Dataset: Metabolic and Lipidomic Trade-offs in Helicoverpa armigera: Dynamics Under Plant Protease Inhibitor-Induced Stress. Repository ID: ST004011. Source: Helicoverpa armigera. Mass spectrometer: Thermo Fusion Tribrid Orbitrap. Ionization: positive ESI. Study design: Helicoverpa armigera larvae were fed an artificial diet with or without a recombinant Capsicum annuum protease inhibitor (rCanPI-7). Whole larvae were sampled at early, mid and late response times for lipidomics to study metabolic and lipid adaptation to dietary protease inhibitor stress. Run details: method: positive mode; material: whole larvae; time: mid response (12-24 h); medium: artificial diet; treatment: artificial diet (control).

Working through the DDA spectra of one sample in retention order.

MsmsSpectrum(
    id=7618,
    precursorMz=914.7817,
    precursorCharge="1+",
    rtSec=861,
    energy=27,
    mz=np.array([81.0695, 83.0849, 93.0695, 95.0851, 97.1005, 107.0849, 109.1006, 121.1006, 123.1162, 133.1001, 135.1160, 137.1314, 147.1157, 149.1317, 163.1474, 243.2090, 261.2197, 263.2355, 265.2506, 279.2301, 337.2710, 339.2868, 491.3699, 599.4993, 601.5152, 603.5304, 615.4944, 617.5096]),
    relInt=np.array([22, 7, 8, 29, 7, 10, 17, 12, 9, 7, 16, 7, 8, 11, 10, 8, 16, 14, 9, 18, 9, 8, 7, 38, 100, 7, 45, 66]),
    assignment=["C6H9+", "C6H11+", "C7H9+", "C7H11+", "C7H13+", "C8H11+", "C8H13+", "C9H13+", "C9H15+", "C10H13+", "C10H15+", "C10H17+", "C11H15+", "C11H17+", "C12H19+", "", "", "", "", "", "", "", "", "C37H68NaO4+", "", "", "C37H68NaO5+", ""]
)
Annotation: Composition C55H105NNaO7+; not identified further. This ion alone may not settle the call.

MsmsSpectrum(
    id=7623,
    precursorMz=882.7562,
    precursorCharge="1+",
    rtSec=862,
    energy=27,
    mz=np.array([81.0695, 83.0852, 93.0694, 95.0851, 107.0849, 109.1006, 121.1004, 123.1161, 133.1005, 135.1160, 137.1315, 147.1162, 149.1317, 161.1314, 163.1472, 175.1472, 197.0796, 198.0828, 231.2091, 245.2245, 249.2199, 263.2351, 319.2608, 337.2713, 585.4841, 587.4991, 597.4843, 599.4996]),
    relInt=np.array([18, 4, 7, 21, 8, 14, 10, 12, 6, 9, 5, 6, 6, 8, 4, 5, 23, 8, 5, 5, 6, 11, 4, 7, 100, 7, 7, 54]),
    assignment=["C6H9+", "C6H11+", "C7H9+", "C7H11+", "C8H11+", "C8H13+", "C9H13+", "C9H15+", "C10H13+", "C10H15+", "C10H17+", "C11H15+", "C11H17+", "C12H17+", "C12H19+", "C13H19+", "C10H13O4+", "", "C17H27+", "C18H29+", "C17H29O+", "C18H31O+", "C21H35O2+", "C21H37O3+", "C38H65O4+", "C38H67O4+", "C39H65O4+", "C39H67O4+"]
)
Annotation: Lipid: TG 53:6 (C56H96O6, [M+NH4]+). Sum composition; the individual chains are not resolved.

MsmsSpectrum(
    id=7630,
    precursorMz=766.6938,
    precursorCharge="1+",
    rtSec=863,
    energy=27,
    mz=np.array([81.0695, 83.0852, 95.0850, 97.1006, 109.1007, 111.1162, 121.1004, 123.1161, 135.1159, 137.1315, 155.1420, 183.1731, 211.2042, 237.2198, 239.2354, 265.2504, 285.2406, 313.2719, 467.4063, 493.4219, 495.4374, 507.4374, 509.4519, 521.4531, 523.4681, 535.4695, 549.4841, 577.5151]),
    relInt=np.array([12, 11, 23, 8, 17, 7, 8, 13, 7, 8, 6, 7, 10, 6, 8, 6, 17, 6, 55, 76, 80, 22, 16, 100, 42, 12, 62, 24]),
    assignment=["C6H9+", "C6H11+", "C7H11+", "C7H13+", "C8H13+", "C8H15+", "C9H13+", "C9H15+", "C10H15+", "C10H17+", "C10H19O+", "C12H23O+", "C14H27O+", "C16H29O+", "C16H31O+", "C18H33O+", "C17H33O3+", "C19H37O3+", "C29H55O4+", "C31H57O4+", "C31H59O4+", "C32H59O4+", "C32H61O4+", "C33H61O4+", "C33H63O4+", "C34H63O4+", "C35H65O4+", "C37H69O4+"]
)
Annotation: triacylglycerol; TG 44:1; C47H88O6; [M+NH4]+.

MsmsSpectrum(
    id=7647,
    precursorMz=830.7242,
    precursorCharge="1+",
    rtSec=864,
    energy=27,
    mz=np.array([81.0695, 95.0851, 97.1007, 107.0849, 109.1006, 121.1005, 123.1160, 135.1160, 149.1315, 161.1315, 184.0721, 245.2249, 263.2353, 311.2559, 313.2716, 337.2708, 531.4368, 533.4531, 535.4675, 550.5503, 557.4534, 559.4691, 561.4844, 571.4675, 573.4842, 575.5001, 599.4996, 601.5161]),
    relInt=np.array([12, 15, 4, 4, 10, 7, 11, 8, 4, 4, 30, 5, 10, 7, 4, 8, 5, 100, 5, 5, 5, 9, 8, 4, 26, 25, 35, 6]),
    assignment=["C6H9+", "C7H11+", "", "C8H11+", "C8H13+", "C9H13+", "C9H15+", "C10H15+", "C11H17+", "", "", "C18H29+", "C18H31O+", "C19H35O3+", "C19H37O3+", "C21H37O3+", "C34H59O4+", "C34H61O4+", "C34H63O4+", "C36H72NO2+", "C36H61O4+", "C36H63O4+", "C36H65O4+", "C37H63O4+", "C37H65O4+", "C37H67O4+", "C39H67O4+", "C39H69O4+"]
)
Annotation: Lipid: TG 49:4 (C52H92O6, [M+NH4]+).

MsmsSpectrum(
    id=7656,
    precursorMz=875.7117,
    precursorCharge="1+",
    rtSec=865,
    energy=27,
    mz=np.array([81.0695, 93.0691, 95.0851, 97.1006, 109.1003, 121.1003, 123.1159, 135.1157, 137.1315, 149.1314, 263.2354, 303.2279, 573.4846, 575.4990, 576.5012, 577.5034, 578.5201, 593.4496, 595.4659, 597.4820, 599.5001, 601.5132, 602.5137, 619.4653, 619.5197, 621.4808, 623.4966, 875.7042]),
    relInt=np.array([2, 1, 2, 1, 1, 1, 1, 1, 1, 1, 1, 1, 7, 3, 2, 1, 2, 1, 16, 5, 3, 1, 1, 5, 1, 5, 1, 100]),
    assignment=["C6H9+", "C7H9+", "C7H11+", "C7H13+", "C8H13+", "", "C9H15+", "C10H15+", "C10H17+", "C11H17+", "", "", "", "", "", "", "", "", "", "", "", "", "", "C39H64NaO4+", "", "", "", "C55H96NaO6+ (precursor)"]
)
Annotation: Ion formula probably C55H96NaO6+.

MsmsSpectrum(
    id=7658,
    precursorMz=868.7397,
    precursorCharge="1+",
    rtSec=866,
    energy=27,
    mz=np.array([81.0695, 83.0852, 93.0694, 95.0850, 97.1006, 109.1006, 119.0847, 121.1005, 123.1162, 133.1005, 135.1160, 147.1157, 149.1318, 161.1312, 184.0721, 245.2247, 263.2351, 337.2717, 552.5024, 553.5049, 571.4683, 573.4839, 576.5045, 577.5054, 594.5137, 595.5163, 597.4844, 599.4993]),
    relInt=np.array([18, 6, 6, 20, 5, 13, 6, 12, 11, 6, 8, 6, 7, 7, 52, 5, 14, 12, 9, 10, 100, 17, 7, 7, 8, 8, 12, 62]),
    assignment=["C6H9+", "C6H11+", "C7H9+", "C7H11+", "C7H13+", "C8H13+", "C9H11+", "C9H13+", "C9H15+", "C10H13+", "C10H15+", "C11H15+", "C11H17+", "C12H17+", "", "C18H29+", "C18H31O+", "C21H37O3+", "", "", "C37H63O4+", "C37H65O4+", "C40H66NO+", "", "", "", "C39H65O4+", "C39H67O4+"]
)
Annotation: [M+NH4]+ of TG 52:6, C55H94O6 (rule-based lipid annotation). Only the total of carbons and double bonds is known.

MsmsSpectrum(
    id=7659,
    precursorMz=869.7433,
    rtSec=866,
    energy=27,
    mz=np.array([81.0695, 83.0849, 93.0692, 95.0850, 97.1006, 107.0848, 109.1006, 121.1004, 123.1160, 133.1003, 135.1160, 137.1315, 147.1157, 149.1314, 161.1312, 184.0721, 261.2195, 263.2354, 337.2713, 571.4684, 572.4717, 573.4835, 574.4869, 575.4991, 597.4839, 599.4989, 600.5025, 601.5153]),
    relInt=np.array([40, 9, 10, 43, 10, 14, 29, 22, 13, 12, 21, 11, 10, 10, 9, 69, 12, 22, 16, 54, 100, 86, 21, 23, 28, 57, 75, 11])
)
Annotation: Unassigned.

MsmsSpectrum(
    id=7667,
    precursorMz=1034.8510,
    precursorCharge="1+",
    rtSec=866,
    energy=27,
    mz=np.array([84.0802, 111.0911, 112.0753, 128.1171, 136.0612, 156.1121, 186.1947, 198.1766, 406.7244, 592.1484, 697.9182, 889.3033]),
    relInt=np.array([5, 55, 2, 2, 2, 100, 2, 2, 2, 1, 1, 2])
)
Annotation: No annotation.

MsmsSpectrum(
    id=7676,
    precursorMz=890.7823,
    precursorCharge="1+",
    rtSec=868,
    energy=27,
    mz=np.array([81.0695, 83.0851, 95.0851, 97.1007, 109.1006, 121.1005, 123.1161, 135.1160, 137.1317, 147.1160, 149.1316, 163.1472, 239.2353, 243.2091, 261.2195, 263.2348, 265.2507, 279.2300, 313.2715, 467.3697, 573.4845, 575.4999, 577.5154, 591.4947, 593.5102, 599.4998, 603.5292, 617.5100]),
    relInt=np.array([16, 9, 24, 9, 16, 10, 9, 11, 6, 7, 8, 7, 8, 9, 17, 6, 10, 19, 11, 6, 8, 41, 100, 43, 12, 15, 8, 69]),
    assignment=["C6H9+", "C6H11+", "C7H11+", "C7H13+", "C8H13+", "C9H13+", "C9H15+", "C10H15+", "C10H17+", "C11H15+", "C11H17+", "C12H19+", "C16H31O+", "C18H27+", "C18H29O+", "C18H31O+", "C18H33O+", "C18H31O2+", "C19H37O3+", "", "C37H65O4+", "C37H67O4+", "C37H69O4+", "C37H67O5+", "C37H69O5+", "", "C39H71O4+", "C39H69O5+"]
)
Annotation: Ion formula probably C55H104NO7+.

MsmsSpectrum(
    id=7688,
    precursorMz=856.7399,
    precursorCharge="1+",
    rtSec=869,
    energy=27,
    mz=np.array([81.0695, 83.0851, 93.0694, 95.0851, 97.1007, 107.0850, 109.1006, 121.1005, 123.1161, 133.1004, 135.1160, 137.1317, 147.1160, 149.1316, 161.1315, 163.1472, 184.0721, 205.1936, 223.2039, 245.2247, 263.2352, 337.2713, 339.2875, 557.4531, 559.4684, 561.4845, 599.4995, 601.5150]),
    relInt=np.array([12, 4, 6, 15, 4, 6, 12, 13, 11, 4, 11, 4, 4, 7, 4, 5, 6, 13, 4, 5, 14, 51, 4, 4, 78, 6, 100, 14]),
    assignment=["C6H9+", "", "C7H9+", "C7H11+", "", "C8H11+", "C8H13+", "C9H13+", "C9H15+", "C10H13+", "C10H15+", "C10H17+", "", "C11H17+", "C12H17+", "C12H19+", "", "C15H25+", "C15H27O+", "C18H29+", "C18H31O+", "C21H37O3+", "", "C36H61O4+", "C36H63O4+", "C36H65O4+", "C39H67O4+", "C39H69O4+"]
)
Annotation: triacylglycerol; TG 51:5; C54H94O6; [M+NH4]+. Sum composition; the individual chains are not resolved.

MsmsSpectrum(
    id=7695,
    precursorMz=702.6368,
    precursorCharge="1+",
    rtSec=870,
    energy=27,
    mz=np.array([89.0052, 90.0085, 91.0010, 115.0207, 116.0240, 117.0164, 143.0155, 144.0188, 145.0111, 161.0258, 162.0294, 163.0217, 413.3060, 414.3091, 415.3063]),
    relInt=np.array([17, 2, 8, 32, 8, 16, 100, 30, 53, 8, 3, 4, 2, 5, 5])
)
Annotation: No annotation.

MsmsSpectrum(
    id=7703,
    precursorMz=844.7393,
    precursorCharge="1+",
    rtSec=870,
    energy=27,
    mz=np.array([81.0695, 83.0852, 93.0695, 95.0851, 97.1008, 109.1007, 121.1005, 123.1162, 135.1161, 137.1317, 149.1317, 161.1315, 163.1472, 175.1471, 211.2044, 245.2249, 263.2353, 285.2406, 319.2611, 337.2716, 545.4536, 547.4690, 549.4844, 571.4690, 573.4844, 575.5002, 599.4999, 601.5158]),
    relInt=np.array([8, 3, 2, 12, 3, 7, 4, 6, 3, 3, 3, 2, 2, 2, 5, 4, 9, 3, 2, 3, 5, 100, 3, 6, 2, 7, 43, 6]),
    assignment=["C6H9+", "", "", "C7H11+", "", "C8H13+", "C9H13+", "C9H15+", "", "", "", "", "", "", "C14H27O+", "", "C18H31O+", "", "", "", "C35H61O4+", "C35H63O4+", "", "C37H63O4+", "", "C37H67O4+", "C39H67O4+", "C39H69O4+"]
)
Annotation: Level 3: TG 50:4 | C53H94O6 | [M+NH4]+.

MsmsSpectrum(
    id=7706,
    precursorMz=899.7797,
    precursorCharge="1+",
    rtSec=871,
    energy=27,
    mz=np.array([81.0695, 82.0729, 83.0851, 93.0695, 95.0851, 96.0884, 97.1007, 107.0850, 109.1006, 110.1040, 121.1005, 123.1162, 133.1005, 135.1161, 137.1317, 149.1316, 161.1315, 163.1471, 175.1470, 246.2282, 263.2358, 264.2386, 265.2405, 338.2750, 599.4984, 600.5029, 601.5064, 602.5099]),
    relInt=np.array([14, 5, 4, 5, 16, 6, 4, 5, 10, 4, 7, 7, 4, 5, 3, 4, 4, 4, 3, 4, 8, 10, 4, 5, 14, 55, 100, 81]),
    assignment=["C6H9+", "", "", "C7H9+", "C7H11+", "", "", "C8H11+", "C8H13+", "", "C9H13+", "C9H15+", "C10H13+", "C10H15+", "", "", "C12H17+", "", "", "", "C18H31O+", "", "", "", "", "", "C34H69N2O6+", "C38H68NO4+"]
)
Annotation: Composition C56H103N2O6+; not identified further. This ion alone may not settle the call.

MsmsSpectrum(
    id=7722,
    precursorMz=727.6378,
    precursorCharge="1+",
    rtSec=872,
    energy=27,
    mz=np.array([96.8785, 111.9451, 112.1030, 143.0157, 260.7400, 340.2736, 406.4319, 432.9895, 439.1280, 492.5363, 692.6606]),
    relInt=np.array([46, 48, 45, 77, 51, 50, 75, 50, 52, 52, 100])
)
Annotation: No annotation.

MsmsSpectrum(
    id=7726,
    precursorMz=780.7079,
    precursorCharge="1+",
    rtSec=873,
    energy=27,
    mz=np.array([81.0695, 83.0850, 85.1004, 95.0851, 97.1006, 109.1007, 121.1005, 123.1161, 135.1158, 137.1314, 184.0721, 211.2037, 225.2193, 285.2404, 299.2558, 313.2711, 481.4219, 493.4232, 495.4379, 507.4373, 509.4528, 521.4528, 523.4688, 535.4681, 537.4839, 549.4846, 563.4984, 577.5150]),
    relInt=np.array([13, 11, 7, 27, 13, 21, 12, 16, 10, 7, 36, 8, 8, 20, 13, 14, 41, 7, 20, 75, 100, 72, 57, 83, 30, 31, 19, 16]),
    assignment=["C6H9+", "C6H11+", "C6H13+", "C7H11+", "C7H13+", "C8H13+", "C9H13+", "C9H15+", "C10H15+", "C10H17+", "", "C14H27O+", "C15H29O+", "C17H33O3+", "C18H35O3+", "C19H37O3+", "C30H57O4+", "C31H57O4+", "C31H59O4+", "C32H59O4+", "C32H61O4+", "C33H61O4+", "C33H63O4+", "C34H63O4+", "C34H65O4+", "C35H65O4+", "C36H67O4+", "C37H69O4+"]
)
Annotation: triacylglycerol; TG 45:1; C48H90O6; [M+NH4]+.

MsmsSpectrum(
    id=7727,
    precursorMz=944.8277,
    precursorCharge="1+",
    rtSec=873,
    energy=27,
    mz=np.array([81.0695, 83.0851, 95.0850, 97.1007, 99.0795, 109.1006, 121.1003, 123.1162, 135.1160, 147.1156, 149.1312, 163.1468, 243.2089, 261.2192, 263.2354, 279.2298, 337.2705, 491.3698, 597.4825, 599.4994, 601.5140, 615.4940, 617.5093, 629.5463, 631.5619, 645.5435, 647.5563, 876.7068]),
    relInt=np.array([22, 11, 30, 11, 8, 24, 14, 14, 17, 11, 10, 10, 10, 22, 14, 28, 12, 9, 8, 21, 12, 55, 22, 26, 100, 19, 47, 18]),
    assignment=["C6H9+", "C6H11+", "C7H11+", "C7H13+", "C6H11O+", "C8H13+", "C9H13+", "C9H15+", "C10H15+", "C11H15+", "C11H17+", "C12H19+", "C18H27+", "C18H29O+", "C18H31O+", "C18H31O2+", "C21H37O3+", "", "", "C39H67O4+", "C39H69O4+", "C39H67O5+", "C39H69O5+", "C41H73O4+", "C41H75O4+", "C41H73O5+", "C41H75O5+", ""]
)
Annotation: Ion formula probably C59H110NO7+.

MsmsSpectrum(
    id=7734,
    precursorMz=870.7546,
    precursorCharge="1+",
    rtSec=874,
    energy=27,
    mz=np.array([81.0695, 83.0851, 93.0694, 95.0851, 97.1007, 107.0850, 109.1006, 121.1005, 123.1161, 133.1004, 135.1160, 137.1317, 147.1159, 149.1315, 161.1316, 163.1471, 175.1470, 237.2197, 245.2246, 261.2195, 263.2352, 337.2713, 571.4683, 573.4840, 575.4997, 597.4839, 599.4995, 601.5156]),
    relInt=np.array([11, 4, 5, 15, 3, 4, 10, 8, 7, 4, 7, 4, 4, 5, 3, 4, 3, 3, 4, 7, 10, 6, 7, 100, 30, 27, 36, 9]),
    assignment=["C6H9+", "C6H11+", "C7H9+", "C7H11+", "", "C8H11+", "C8H13+", "C9H13+", "C9H15+", "", "C10H15+", "", "", "C11H17+", "", "", "", "", "", "C18H29O+", "C18H31O+", "C21H37O3+", "C37H63O4+", "C37H65O4+", "C37H67O4+", "C39H65O4+", "C39H67O4+", "C39H69O4+"]
)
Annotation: Level 3: TG 52:5 | C55H96O6 | [M+NH4]+. Sum composition; the individual chains are not resolved.

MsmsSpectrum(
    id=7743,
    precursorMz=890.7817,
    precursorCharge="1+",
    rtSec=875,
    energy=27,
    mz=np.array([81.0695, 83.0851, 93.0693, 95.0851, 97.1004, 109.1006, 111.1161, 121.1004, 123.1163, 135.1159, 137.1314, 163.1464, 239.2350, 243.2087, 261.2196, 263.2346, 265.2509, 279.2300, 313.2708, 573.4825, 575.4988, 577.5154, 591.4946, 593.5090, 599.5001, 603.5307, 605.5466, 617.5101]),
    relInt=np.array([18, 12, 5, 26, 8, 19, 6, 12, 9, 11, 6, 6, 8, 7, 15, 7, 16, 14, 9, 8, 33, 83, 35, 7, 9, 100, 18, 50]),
    assignment=["C6H9+", "C6H11+", "C7H9+", "C7H11+", "C7H13+", "C8H13+", "C8H15+", "C9H13+", "C9H15+", "C10H15+", "C10H17+", "C12H19+", "C16H31O+", "C18H27+", "C18H29O+", "C18H31O+", "C18H33O+", "C18H31O2+", "C19H37O3+", "C37H65O4+", "C37H67O4+", "C37H69O4+", "C37H67O5+", "C37H69O5+", "", "C39H71O4+", "C39H73O4+", "C39H69O5+"]
)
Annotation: Likely formula C55H100O7 ([M+NH4]+, ion C55H104NO7+). Class: Glycerolipids.

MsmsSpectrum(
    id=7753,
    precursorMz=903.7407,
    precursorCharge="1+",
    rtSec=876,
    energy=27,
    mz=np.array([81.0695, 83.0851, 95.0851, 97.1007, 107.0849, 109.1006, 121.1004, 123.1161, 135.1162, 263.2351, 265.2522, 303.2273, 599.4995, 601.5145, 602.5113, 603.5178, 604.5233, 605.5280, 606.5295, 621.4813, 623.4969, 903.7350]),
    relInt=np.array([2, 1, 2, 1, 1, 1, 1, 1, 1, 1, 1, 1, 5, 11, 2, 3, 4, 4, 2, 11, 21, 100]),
    assignment=["C6H9+", "", "C7H11+", "", "", "C8H13+", "", "", "", "", "", "", "", "", "", "", "", "", "", "", "", "C57H100NaO6+ (precursor)"]
)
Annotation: Likely formula C57H100O6 ([M+Na]+, ion C57H100NaO6+). Class: Glycerolipids.

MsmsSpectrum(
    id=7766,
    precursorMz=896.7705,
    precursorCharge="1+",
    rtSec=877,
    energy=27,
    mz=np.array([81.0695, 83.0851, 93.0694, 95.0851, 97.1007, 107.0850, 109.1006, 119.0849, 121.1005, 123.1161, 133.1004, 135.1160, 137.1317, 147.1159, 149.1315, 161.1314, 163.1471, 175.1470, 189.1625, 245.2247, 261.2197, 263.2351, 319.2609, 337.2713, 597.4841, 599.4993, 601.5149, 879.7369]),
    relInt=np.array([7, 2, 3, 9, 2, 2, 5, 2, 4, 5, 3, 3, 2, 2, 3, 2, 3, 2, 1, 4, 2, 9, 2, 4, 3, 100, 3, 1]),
    assignment=["C6H9+", "", "", "C7H11+", "", "", "C8H13+", "", "C9H13+", "C9H15+", "", "", "", "", "", "", "", "", "", "", "", "C18H31O+", "", "C21H37O3+", "", "C39H67O4+", "", ""]
)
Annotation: Level 3: TG 54:6 | C57H98O6 | [M+NH4]+.
